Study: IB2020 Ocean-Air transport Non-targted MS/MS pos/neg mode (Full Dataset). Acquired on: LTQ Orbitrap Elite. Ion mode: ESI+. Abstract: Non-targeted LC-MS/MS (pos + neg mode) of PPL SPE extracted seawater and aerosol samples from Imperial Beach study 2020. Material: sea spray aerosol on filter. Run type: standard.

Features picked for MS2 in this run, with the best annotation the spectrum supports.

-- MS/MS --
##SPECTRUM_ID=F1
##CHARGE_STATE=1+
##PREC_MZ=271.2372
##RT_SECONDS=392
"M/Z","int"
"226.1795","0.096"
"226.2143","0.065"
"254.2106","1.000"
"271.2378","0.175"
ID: C15H31N2O2+; most likely C15H30N2O2 as [M+H]+. No structure assigned.
Peaks:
271.2378 C15H31N2O2+ (precursor)
254.2106 C15H28NO2+
226.1795 C13H24NO2+

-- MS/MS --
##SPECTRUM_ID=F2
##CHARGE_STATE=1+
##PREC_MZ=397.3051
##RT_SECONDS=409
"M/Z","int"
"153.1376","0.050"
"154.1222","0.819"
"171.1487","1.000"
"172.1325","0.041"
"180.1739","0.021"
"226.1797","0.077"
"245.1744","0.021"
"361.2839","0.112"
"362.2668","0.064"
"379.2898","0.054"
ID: C22H41N2O4+; most likely C22H40N2O4 as [M+H]+. No structure assigned.
Peaks:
362.2668 C22H36NO3+
361.2839 C22H37N2O2+
226.1797 C13H24NO2+
172.1325 C9H18NO2+
171.1487 C9H19N2O+
154.1222 C9H16NO+
153.1376 C9H17N2+
Candidates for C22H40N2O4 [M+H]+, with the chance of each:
11% NC(=O)CC1(CNC(=O)CCCCCCCCCCCC(=O)O)CCCCC1 (in silico)
89% none of these

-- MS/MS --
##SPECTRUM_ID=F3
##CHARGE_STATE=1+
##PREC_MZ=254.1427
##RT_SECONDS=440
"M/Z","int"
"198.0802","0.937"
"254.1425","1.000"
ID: C11H19N5S, seen as [M+H]+; assigned to Irgarol, CSc1nc(NC2CC2)nc(NC(C)(C)C)n1. Likely class: Triazines.
Peaks:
254.1425 C11H20N5S+ (precursor)
198.0802 C7H12N5S+ from *Nc1nc(NC2CC2)nc(SC)n1
Candidates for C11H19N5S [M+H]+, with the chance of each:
96% Irgarol, CSc1nc(NC2CC2)nc(NC(C)(C)C)n1
4% none of these

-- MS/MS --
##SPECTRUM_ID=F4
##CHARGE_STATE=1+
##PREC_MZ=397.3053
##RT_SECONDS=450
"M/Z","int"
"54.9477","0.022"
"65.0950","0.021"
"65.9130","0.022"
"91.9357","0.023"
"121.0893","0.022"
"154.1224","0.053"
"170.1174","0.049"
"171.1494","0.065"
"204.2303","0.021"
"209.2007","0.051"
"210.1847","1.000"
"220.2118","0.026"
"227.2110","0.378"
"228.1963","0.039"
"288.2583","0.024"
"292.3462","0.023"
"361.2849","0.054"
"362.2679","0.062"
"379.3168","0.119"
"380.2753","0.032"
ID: Composition C22H41N2O4+; not identified further.
Peaks:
362.2679 C22H36NO3+
361.2849 C22H37N2O2+
227.2110 C13H27N2O+
210.1847 C13H24NO+
209.2007 C13H25N2+
171.1494 C9H19N2O+
170.1174 C9H16NO2+
154.1224 C9H16NO+

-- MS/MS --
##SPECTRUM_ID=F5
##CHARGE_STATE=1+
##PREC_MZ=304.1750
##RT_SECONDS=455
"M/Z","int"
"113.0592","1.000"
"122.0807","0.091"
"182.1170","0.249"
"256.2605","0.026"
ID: Composition C14H26NO6+; not identified further.
Peaks:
182.1170 C10H16NO2+
113.0592 C6H9O2+

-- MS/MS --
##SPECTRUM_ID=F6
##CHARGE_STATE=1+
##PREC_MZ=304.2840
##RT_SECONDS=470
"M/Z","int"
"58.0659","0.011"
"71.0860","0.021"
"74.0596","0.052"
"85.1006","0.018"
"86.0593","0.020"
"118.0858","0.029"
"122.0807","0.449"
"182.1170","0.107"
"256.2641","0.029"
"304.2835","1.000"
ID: Composition C17H38NO3+; not identified further.
Peaks:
304.2835 C17H38NO3+ (precursor)
122.0807 C4H12NO3+
118.0858 C5H12NO2+
86.0593 C4H8NO+
85.1006 C6H13+
74.0596 C3H8NO+
71.0860 C5H11+
Candidates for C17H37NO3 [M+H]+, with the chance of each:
39% N,N-bis(2-hydroxyethyl)tridecan-1-amine oxide, CCCCCCCCCCCCC[N+]([O-])(CCO)CCO
61% none of these

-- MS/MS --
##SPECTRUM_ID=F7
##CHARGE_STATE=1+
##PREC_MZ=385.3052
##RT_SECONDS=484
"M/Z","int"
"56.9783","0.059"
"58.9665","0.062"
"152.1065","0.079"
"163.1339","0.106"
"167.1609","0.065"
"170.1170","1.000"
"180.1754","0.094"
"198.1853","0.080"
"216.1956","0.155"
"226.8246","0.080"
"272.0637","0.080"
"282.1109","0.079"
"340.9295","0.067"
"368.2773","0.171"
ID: Composition C21H41N2O4+; not identified further.
Peaks:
368.2773 C21H38NO4+
216.1956 C12H26NO2+
198.1853 C12H24NO+
170.1170 C9H16NO2+
152.1065 C9H14NO+

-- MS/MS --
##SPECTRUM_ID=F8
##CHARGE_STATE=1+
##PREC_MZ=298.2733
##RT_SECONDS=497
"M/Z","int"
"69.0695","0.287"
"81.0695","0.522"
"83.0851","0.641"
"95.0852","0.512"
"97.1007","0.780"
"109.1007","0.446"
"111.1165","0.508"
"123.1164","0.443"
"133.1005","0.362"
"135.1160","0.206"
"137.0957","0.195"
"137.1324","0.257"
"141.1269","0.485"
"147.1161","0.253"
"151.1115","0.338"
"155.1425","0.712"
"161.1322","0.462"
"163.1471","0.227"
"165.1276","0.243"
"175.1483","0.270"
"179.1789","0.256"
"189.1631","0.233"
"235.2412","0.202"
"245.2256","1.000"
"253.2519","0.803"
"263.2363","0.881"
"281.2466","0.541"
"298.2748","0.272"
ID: Composition C18H36NO2+; not identified further.
Peaks:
298.2748 C18H36NO2+ (precursor)
281.2466 C18H33O2+
263.2363 C18H31O+
253.2519 C17H33O+
245.2256 C18H29+
235.2412 C17H31+
179.1789 C13H23+
163.1471 C12H19+
161.1322 C12H17+
155.1425 C10H19O+
151.1115 C10H15O+
147.1161 C11H15+
141.1269 C9H17O+
137.1324 C10H17+
137.0957 C9H13O+
135.1160 C10H15+
133.1005 C10H13+
123.1164 C9H15+
111.1165 C8H15+
109.1007 C8H13+
97.1007 C7H13+
95.0852 C7H11+
83.0851 C6H11+
81.0695 C6H9+
69.0695 C5H9+

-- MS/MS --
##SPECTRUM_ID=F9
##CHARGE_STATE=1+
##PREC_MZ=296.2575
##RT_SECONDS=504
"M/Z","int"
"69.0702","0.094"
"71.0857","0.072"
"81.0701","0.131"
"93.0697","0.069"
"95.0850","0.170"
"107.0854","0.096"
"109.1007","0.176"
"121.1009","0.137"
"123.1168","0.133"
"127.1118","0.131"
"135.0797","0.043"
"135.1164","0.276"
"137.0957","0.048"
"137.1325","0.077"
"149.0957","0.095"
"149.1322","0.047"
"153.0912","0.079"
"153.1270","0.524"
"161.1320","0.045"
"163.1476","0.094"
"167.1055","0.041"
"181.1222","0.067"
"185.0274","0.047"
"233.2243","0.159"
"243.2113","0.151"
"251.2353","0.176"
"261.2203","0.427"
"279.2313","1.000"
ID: Composition C18H34NO2+; not identified further.
Peaks:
279.2313 C18H31O2+
261.2203 C18H29O+
251.2353 C17H31O+
181.1222 C11H17O2+
167.1055 C10H15O2+
163.1476 C12H19+
161.1320 C12H17+
153.1270 C10H17O+
153.0912 C9H13O2+
149.1322 C11H17+
149.0957 C10H13O+
137.1325 C10H17+
137.0957 C9H13O+
135.1164 C10H15+
135.0797 C9H11O+
127.1118 C8H15O+
123.1168 C9H15+
121.1009 C9H13+
109.1007 C8H13+
107.0854 C8H11+
95.0850 C7H11+
93.0697 C7H9+
81.0701 C6H9+
71.0857 C5H11+
69.0702 C5H9+

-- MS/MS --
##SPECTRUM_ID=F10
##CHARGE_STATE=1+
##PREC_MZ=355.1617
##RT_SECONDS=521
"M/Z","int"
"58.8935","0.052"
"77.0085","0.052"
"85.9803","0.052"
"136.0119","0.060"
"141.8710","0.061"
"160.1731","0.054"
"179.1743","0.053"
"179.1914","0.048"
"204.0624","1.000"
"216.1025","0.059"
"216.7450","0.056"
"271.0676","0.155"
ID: C18H24N2O4, seen as [M+Na]+; assigned to Isoxaben, CCC(C)(CC)c1cc(NC(=O)c2c(OC)cccc2OC)on1.
Peaks:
271.0676 C12H12N2NaO4+
204.0624 C9H11NNaO3+
Candidates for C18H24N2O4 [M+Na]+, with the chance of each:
91% Isoxaben, CCC(C)(CC)c1cc(NC(=O)c2c(OC)cccc2OC)on1
9% none of these

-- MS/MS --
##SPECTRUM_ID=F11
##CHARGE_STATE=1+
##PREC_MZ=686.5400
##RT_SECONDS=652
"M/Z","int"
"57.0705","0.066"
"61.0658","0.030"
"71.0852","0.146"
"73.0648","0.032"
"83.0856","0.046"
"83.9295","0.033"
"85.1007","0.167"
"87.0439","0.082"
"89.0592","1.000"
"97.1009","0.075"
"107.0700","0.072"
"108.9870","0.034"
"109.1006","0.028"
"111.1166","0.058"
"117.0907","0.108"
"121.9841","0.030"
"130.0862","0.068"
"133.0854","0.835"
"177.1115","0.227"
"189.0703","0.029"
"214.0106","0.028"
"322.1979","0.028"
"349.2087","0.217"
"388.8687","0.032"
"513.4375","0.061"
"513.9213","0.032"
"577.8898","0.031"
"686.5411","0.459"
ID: Composition C35H76NO11+; not identified further.
Peaks:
686.5411 C35H76NO11+ (precursor)
177.1115 C8H17O4+
133.0854 C6H13O3+
117.0907 C6H13O2+
111.1166 C8H15+
107.0700 C4H11O3+
97.1009 C7H13+
89.0592 C4H9O2+
87.0439 C4H7O2+
85.1007 C6H13+
83.0856 C6H11+
71.0852 C5H11+
57.0705 C4H9+

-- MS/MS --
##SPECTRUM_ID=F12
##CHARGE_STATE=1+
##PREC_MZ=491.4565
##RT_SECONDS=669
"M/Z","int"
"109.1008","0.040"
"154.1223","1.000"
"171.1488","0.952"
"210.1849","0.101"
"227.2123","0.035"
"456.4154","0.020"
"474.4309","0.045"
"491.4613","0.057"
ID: Composition C31H59N2O2+; not identified further.
Peaks:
210.1849 C13H24NO+
171.1488 C9H19N2O+
154.1223 C9H16NO+
109.1008 C8H13+
